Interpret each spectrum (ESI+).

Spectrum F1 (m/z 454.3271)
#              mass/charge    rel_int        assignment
1              454.3275       200            C24H44N3O5+ (precursor)
2              436.3170       214            C24H42N3O4+ (loss of H2O)
3              418.3065       193            C24H40N3O3+ (loss of 2 H2O)
4              372.3006       49             C23H38N3O+ (loss of CH6O4)
5              308.1968       41
6              292.2018       56
7              220.0969       107
8              204.1020       168
9              163.0390       92
10             156.0769       825            C6H10N3O2+
11             147.0441       126
12             139.0584       44
13             138.0551       81
14             110.0713       1000           C5H8N3+
Interpretation: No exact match. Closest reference: His-HDCA, CC(CCC(=O)NC(Cc1c[nH]cn1)C(=O)O)C1CCC2C3CC(O)C4CC(O)CCC4(C)C3CCC12C ([M+H]+ 530.3588), shifted by -76.0313 (-C6H4). Likely C24H43N3O5, observed as [M+H]+. Treat the relationship as a lead only. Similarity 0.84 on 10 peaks. Retention time: 240 s.

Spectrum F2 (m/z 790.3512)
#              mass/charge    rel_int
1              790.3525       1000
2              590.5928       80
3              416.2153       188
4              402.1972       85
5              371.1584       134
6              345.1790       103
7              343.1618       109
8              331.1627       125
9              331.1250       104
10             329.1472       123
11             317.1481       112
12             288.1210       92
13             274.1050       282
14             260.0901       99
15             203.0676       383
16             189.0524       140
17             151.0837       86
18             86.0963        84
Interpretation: Unknown. Retention time: 239 s.

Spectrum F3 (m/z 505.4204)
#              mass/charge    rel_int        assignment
1              505.4213       1000           C27H57N2O6+ (precursor)
2              487.4108       228            C27H55N2O5+ (loss of H2O)
3              470.3838       104            C27H52NO5+ (loss of H2O + NH3)
4              469.4005       151            C27H53N2O4+ (loss of 2 H2O)
5              452.3732       42             C27H50NO4+ (loss of 2 H2O + NH3)
6              378.3374       65             C24H44NO2+ (loss of C3H13NO4)
7              121.1013       42
8              109.1013       72             C8H13+
9              95.0856        120            C7H11+
10             90.0914        43             C4H12NO+
11             89.1074        89             C4H13N2+
12             81.0701        102            C6H9+
13             72.0811        987            C4H10N+
14             67.0546        45             C5H7+
Interpretation: Ion C27H57N2O6+, likely [M+H]+ of C27H56N2O6; structure open. Likely class: Fatty Acyls. Retention time: 239 s.

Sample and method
Source given for the study: environmental samples
Instrument: Q Exactive
Study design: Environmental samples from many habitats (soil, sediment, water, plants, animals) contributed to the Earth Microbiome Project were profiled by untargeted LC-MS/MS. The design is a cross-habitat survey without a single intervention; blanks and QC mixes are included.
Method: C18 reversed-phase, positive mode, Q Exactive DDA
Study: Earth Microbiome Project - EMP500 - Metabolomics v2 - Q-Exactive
